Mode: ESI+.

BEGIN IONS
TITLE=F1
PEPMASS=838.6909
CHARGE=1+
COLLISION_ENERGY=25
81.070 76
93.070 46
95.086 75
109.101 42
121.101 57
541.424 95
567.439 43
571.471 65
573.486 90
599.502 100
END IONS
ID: [M+NH4]+ of TG 50:7, C53H88O6 (rule-based lipid annotation). Elutes at 14.6 min.
Assigned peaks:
  599.502: C39H67O4+
  573.486: C37H65O4+
  571.471: C37H63O4+
  541.424: C35H57O4+
  121.101: C9H13+
  109.101: C8H13+
  95.086: C7H11+
  93.070: C7H9+
  81.070: C6H9+

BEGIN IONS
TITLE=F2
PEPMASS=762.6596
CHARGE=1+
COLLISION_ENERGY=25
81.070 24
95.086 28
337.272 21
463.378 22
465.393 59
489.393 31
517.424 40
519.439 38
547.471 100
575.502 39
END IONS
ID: [M+NH4]+ of TG 44:3, C47H84O6 (rule-based lipid annotation). Elutes at 14.6 min.
Assigned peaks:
  575.502: C37H67O4+
  547.471: C35H63O4+
  519.439: C33H59O4+
  517.424: C33H57O4+
  489.393: C31H53O4+
  465.393: C29H53O4+
  463.378: C29H51O4+
  95.086: C7H11+
  81.070: C6H9+

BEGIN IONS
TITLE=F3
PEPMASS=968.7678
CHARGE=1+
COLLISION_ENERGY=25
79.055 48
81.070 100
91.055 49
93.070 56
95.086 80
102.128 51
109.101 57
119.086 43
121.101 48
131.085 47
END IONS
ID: Composition C63H102NO6+; not identified further. Elutes at 14.6 min.
Assigned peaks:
  131.085: C10H11+
  121.101: C9H13+
  119.086: C9H11+
  109.101: C8H13+
  95.086: C7H11+
  93.070: C7H9+
  91.055: C7H7+
  81.070: C6H9+
  79.055: C6H7+

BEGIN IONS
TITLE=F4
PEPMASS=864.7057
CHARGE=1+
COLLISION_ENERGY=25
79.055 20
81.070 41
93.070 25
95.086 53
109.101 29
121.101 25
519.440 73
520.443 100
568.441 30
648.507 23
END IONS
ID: triacylglycerol; TG 52:8; C55H90O6; [M+NH4]+. Elutes at 14.8 min.
Assigned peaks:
  519.440: C33H59O4+
  121.101: C9H13+
  109.101: C8H13+
  95.086: C7H11+
  93.070: C7H9+
  81.070: C6H9+
  79.055: C6H7+

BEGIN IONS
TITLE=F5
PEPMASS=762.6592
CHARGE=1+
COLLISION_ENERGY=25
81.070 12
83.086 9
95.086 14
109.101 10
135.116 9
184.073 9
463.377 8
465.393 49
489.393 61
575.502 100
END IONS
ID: [M+NH4]+ of TG 44:3, C47H84O6 (rule-based lipid annotation). Only the total of carbons and double bonds is known. Elutes at 14.8 min.
Assigned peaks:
  575.502: C37H67O4+
  489.393: C31H53O4+
  465.393: C29H53O4+
  463.377: C29H51O4+
  135.116: C10H15+
  109.101: C8H13+
  95.086: C7H11+
  83.086: C6H11+
  81.070: C6H9+

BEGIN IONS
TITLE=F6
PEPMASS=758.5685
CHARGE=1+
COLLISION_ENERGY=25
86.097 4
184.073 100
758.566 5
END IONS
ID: Lipid PC 34:2 (C42H80NO8P, [M+H]+); chains and positions are not fixed. Elutes at 14.8 min.
Assigned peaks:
  758.566: C42H81NO8P+ precursor
  184.073: C5H15NO4P+

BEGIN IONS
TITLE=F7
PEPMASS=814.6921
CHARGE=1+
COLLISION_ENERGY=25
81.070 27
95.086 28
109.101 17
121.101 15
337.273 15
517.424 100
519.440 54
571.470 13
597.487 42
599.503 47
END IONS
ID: Lipid: TG 48:5 (C51H88O6, [M+NH4]+). Elutes at 14.7 min.
Assigned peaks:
  599.503: C39H67O4+
  597.487: C39H65O4+
  519.440: C33H59O4+
  517.424: C33H57O4+
  337.273: C21H37O3+
  121.101: C9H13+
  109.101: C8H13+
  95.086: C7H11+
  81.070: C6H9+

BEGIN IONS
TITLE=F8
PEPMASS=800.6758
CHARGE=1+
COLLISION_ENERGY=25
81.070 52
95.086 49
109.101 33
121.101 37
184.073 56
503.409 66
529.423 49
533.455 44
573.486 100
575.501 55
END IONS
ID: [M+NH4]+ of TG 47:5, C50H86O6 (rule-based lipid annotation). Elutes at 14.6 min.
Assigned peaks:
  573.486: C37H65O4+
  533.455: C34H61O4+
  503.409: C32H55O4+
  121.101: C9H13+
  109.101: C8H13+
  95.086: C7H11+
  81.070: C6H9+

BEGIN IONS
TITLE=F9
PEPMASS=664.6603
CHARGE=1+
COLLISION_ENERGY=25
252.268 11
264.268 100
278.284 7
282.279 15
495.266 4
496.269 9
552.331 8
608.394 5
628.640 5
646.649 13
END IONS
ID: Level 3: Cer 18:1;O2/25:0 | C43H85NO3 | [M+H]+. Elutes at 14.7 min.
Assigned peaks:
  646.649: C43H84NO2+ (loss of H2O)
  628.640: C43H82NO+ (loss of 2 H2O)
  282.279: C18H36NO+
  278.284: C19H36N+
  264.268: C18H34N+
  252.268: C17H34N+

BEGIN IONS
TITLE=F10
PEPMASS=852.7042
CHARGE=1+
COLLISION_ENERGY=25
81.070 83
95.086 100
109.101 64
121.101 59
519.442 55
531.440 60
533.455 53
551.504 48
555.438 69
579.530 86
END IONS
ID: triacylglycerol; TG 51:7; C54H90O6; [M+NH4]+. Elutes at 14.8 min.
Assigned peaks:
  551.504: C35H67O4+
  533.455: C34H61O4+
  531.440: C34H59O4+
  519.442: C33H59O4+
  121.101: C9H13+
  109.101: C8H13+
  95.086: C7H11+
  81.070: C6H9+

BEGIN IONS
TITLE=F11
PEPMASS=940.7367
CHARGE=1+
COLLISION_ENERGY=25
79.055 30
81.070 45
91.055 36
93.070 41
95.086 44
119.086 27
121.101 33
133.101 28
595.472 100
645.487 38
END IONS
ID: triacylglycerol; TG 58:12; C61H94O6; [M+NH4]+. Elutes at 14.6 min.
Assigned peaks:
  645.487: C43H65O4+
  595.472: C39H63O4+
  133.101: C10H13+
  121.101: C9H13+
  119.086: C9H11+
  95.086: C7H11+
  93.070: C7H9+
  91.055: C7H7+
  81.070: C6H9+
  79.055: C6H7+

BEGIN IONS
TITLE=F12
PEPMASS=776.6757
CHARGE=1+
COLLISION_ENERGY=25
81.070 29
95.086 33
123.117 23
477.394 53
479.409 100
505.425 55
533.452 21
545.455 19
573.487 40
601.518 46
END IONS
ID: Lipid: TG 45:3 (C48H86O6, [M+NH4]+). Elutes at 14.7 min.
Assigned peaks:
  601.518: C39H69O4+
  573.487: C37H65O4+
  505.425: C32H57O4+
  479.409: C30H55O4+
  477.394: C30H53O4+
  123.117: C9H15+
  95.086: C7H11+
  81.070: C6H9+

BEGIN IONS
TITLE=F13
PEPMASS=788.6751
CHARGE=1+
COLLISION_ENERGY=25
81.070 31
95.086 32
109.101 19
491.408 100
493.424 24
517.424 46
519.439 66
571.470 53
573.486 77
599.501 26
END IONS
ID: Lipid: TG 46:4 (C49H86O6, [M+NH4]+). Only the total of carbons and double bonds is known. Elutes at 14.6 min.
Assigned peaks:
  517.424: C33H57O4+
  493.424: C31H57O4+
  491.408: C31H55O4+
  109.101: C8H13+
  95.086: C7H11+
  81.070: C6H9+

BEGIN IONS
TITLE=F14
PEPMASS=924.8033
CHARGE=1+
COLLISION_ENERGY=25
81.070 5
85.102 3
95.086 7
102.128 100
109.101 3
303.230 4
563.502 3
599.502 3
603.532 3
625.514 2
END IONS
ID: Composition C59H106NO6+; not identified further. Elutes at 14.8 min.
Assigned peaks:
  95.086: C7H11+
  81.070: C6H9+

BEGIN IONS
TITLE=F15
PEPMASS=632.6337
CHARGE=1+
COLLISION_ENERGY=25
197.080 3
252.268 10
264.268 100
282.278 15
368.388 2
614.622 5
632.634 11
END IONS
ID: Level 3: Cer 18:1;O2/24:0 | C42H83NO3 | [M+H-H2O]+. Elutes at 14.6 min.
Assigned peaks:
  632.634: C42H82NO2+ precursor
  614.622: C42H80NO+ (loss of H2O)
  282.278: C18H36NO+
  264.268: C18H34N+
  252.268: C17H34N+

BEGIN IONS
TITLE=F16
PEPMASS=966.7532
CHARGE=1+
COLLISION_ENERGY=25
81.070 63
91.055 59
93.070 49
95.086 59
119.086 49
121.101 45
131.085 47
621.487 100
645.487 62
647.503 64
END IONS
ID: triacylglycerol; TG 60:13; C63H96O6; [M+NH4]+. Elutes at 14.8 min.
Assigned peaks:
  647.503: C43H67O4+
  645.487: C43H65O4+
  621.487: C41H65O4+
  131.085: C10H11+
  121.101: C9H13+
  119.086: C9H11+
  95.086: C7H11+
  93.070: C7H9+
  91.055: C7H7+
  81.070: C6H9+

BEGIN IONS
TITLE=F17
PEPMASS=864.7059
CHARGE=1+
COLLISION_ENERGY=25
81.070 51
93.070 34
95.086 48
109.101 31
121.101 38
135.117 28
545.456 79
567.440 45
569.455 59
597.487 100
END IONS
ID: Level 3: TG 52:8 | C55H90O6 | [M+NH4]+. Only the total of carbons and double bonds is known. Elutes at 14.6 min.
Assigned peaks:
  597.487: C39H65O4+
  569.455: C37H61O4+
  567.440: C37H59O4+
  545.456: C35H61O4+
  135.117: C10H15+
  121.101: C9H13+
  109.101: C8H13+
  95.086: C7H11+
  93.070: C7H9+
  81.070: C6H9+

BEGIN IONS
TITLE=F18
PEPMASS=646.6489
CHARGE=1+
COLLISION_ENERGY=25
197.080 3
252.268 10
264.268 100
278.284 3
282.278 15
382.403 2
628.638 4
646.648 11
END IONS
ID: Head-group and chain ions give ceramide: Cer 18:1;O2/25:0, C43H85NO3, [M+H-H2O]+. Elutes at 14.6 min.
Assigned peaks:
  646.648: C43H84NO2+ precursor
  252.268: C17H34N+

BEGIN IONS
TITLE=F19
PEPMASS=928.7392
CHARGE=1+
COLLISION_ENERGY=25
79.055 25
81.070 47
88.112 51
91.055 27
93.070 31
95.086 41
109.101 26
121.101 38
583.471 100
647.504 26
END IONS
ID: Composition C60H98NO6+; not identified further. Elutes at 14.8 min.
Assigned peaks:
  647.504: C43H67O4+
  583.471: C38H63O4+
  121.101: C9H13+
  109.101: C8H13+
  95.086: C7H11+
  93.070: C7H9+
  91.055: C7H7+
  81.070: C6H9+
  79.055: C6H7+

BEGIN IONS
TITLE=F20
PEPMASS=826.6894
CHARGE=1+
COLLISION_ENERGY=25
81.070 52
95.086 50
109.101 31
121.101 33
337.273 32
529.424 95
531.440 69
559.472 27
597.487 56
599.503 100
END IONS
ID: Level 3: TG 49:6 | C52H88O6 | [M+NH4]+. Elutes at 14.7 min.
Assigned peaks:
  599.503: C39H67O4+
  597.487: C39H65O4+
  559.472: C36H63O4+
  531.440: C34H59O4+
  529.424: C34H57O4+
  337.273: C21H37O3+
  121.101: C9H13+
  109.101: C8H13+
  95.086: C7H11+
  81.070: C6H9+

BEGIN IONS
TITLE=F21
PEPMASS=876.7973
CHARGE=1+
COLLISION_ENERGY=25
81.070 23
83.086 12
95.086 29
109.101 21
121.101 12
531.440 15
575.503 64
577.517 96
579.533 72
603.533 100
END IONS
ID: Lipid: TG 52:2 (C55H102O6, [M+NH4]+). Elutes at 14.6 min.
Assigned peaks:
  603.533: C39H71O4+
  575.503: C37H67O4+
  121.101: C9H13+
  109.101: C8H13+
  95.086: C7H11+
  83.086: C6H11+
  81.070: C6H9+

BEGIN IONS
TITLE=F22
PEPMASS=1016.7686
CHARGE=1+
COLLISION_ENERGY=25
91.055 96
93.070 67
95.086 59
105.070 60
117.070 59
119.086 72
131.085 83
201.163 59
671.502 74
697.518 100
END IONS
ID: Composition C67H102NO6+; not identified further. Likely class: Glycerolipids. Elutes at 14.7 min.
Assigned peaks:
  697.518: C47H69O4+
  671.502: C45H67O4+
  201.163: C15H21+
  131.085: C10H11+
  119.086: C9H11+
  117.070: C9H9+
  105.070: C8H9+
  95.086: C7H11+
  93.070: C7H9+
  91.055: C7H7+

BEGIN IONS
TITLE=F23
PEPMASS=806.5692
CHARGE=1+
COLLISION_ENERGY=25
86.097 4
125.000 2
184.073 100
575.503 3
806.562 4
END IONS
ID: [M+H]+ of PC 38:6, C46H80NO8P (rule-based lipid annotation). Elutes at 14.8 min.
Assigned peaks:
  806.562: C46H81NO8P+ precursor
  184.073: C5H15NO4P+
  86.097: C5H12N+

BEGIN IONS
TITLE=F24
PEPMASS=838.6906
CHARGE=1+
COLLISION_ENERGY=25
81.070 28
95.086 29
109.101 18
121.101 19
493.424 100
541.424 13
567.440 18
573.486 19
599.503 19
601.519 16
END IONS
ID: Likely formula C53H88O6 ([M+NH4]+, ion C53H92NO6+). Elutes at 14.7 min.
Assigned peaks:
  601.519: C39H69O4+
  599.503: C39H67O4+
  567.440: C37H59O4+
  541.424: C35H57O4+
  493.424: C31H57O4+
  121.101: C9H13+
  109.101: C8H13+
  95.086: C7H11+
  81.070: C6H9+

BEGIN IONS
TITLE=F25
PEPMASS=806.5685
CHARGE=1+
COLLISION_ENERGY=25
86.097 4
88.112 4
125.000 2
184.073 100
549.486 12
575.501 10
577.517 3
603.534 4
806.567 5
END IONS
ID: Lipid: PC 38:6 (C46H80NO8P, [M+H]+). Elutes at 14.6 min.
Assigned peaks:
  806.567: C46H81NO8P+ precursor
  603.534: C39H71O4+
  549.486: C35H65O4+
  184.073: C5H15NO4P+
  86.097: C5H12N+

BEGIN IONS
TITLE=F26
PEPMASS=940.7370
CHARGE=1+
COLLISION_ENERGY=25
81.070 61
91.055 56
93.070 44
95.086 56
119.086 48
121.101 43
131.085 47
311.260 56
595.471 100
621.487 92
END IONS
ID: Level 3: TG 58:12 | C61H94O6 | [M+NH4]+. Elutes at 14.8 min.
Assigned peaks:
  621.487: C41H65O4+
  595.471: C39H63O4+
  311.260: C19H35O3+
  131.085: C10H11+
  121.101: C9H13+
  119.086: C9H11+
  95.086: C7H11+
  93.070: C7H9+
  91.055: C7H7+
  81.070: C6H9+

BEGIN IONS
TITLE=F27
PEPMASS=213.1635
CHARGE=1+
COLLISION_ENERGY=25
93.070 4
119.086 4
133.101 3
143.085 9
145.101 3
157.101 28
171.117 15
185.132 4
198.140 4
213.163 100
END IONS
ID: Composition C16H21+; not identified further. Elutes at 14.7 min.
Assigned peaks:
  213.163: C16H21+ precursor
  198.140: C15H18+•
  185.132: C14H17+ (loss of C2H4)
  171.117: C13H15+ (loss of C3H6)
  157.101: C12H13+ (loss of C4H8)
  145.101: C11H13+ (loss of C5H8)
  143.085: C11H11+ (loss of C5H10)
  133.101: C10H13+ (loss of C6H8)
  119.086: C9H11+ (loss of C7H10)
  93.070: C7H9+

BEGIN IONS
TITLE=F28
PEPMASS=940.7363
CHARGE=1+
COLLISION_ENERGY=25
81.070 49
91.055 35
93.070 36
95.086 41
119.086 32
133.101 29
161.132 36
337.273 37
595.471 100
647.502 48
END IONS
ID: [M+NH4]+ of TG 58:12, C61H94O6 (rule-based lipid annotation). Elutes at 14.7 min.
Assigned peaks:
  647.502: C43H67O4+
  595.471: C39H63O4+
  337.273: C21H37O3+
  161.132: C12H17+
  133.101: C10H13+
  119.086: C9H11+
  95.086: C7H11+
  93.070: C7H9+
  91.055: C7H7+
  81.070: C6H9+

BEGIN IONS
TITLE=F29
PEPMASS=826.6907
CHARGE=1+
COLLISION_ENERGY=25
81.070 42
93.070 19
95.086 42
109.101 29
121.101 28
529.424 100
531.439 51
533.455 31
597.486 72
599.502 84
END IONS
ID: [M+NH4]+ of TG 49:6, C52H88O6 (rule-based lipid annotation). Elutes at 14.6 min.
Assigned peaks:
  599.502: C39H67O4+
  597.486: C39H65O4+
  531.439: C34H59O4+
  529.424: C34H57O4+
  121.101: C9H13+
  109.101: C8H13+
  95.086: C7H11+
  93.070: C7H9+
  81.070: C6H9+

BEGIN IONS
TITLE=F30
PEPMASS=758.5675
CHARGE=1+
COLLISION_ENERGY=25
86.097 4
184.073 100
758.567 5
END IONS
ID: Lipid PC 34:2 (C42H80NO8P, [M+H]+); chains and positions are not fixed. Elutes at 14.6 min.
Assigned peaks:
  758.567: C42H81NO8P+ precursor
  184.073: C5H15NO4P+

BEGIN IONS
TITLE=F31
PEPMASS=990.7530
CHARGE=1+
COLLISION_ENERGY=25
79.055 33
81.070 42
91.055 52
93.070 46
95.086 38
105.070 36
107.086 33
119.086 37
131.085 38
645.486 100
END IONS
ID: Composition C63H101NNaO6+; not identified further. This ion alone may not settle the call. Elutes at 14.8 min.
Assigned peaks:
  131.085: C10H11+
  119.086: C9H11+
  107.086: C8H11+
  105.070: C8H9+
  95.086: C7H11+
  93.070: C7H9+
  91.055: C7H7+
  81.070: C6H9+
  79.055: C6H7+

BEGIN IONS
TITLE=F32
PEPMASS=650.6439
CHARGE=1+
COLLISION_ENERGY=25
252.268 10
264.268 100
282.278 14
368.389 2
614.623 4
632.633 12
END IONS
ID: [M+H]+ of Cer 18:1;O2/24:0, C42H83NO3 (rule-based lipid annotation). Elutes at 14.6 min.
Assigned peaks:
  632.633: C42H82NO2+ (loss of H2O)
  282.278: C18H36NO+
  264.268: C18H34N+
  252.268: C17H34N+

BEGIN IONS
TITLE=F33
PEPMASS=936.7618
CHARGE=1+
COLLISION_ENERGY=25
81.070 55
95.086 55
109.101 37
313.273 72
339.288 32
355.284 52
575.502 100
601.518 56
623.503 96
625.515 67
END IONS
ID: Level 4: C59H102NO7+. Elutes at 14.7 min.
Assigned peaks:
  623.503: C41H67O4+
  601.518: C39H69O4+
  575.502: C37H67O4+
  355.284: C21H39O4+
  313.273: C19H37O3+
  109.101: C8H13+
  95.086: C7H11+
  81.070: C6H9+

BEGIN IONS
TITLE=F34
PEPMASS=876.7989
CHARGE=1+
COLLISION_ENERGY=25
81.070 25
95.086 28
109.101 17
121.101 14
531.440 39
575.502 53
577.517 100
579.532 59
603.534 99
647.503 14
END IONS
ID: Lipid: TG 52:2 (C55H102O6, [M+NH4]+). Elutes at 14.7 min.
Assigned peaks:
  603.534: C39H71O4+
  575.502: C37H67O4+
  121.101: C9H13+
  109.101: C8H13+
  95.086: C7H11+
  81.070: C6H9+

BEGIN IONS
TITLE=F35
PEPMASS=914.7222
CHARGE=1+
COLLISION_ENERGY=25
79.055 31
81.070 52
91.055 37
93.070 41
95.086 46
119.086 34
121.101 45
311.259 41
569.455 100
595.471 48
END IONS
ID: Level 3: TG 56:11 | C59H92O6 | [M+NH4]+. Elutes at 14.5 min.
Assigned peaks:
  595.471: C39H63O4+
  569.455: C37H61O4+
  311.259: C19H35O3+
  121.101: C9H13+
  119.086: C9H11+
  95.086: C7H11+
  93.070: C7H9+
  91.055: C7H7+
  81.070: C6H9+
  79.055: C6H7+

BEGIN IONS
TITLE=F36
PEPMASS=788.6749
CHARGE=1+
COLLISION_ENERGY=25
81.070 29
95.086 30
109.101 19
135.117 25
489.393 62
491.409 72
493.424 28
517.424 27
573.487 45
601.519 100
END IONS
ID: Lipid: TG 46:4 (C49H86O6, [M+NH4]+). Elutes at 14.7 min.
Assigned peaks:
  601.519: C39H69O4+
  573.487: C37H65O4+
  517.424: C33H57O4+
  493.424: C31H57O4+
  491.409: C31H55O4+
  489.393: C31H53O4+
  135.117: C10H15+
  109.101: C8H13+
  95.086: C7H11+
  81.070: C6H9+

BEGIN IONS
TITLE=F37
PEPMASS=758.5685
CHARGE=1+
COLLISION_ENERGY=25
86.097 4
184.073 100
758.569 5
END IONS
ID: Lipid PC 34:2 (C42H80NO8P, [M+H]+); chains and positions are not fixed. Elutes at 14.5 min.
Assigned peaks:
  758.569: C42H81NO8P+ precursor
  184.073: C5H15NO4P+

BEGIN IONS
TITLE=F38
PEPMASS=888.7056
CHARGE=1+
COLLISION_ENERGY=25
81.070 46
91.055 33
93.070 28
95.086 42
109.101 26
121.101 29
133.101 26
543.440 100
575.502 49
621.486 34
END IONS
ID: Likely formula C57H90O6 ([M+NH4]+, ion C57H94NO6+). Elutes at 14.6 min.
Assigned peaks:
  621.486: C41H65O4+
  575.502: C37H67O4+
  543.440: C35H59O4+
  133.101: C10H13+
  121.101: C9H13+
  109.101: C8H13+
  95.086: C7H11+
  93.070: C7H9+
  91.055: C7H7+
  81.070: C6H9+

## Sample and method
Mass spectrometer: Thermo Q Exactive Plus Orbitrap
Study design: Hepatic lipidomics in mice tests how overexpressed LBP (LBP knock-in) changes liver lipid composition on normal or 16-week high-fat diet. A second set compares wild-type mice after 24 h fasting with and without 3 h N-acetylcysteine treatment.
This injection: run type: pooled QC; method: positive mode, reversed phase C18; chromatography: Reversed phase; ACQUITY UPLC CSH C18 (100 x 2.1mm,1.7um); material: Liver
Title: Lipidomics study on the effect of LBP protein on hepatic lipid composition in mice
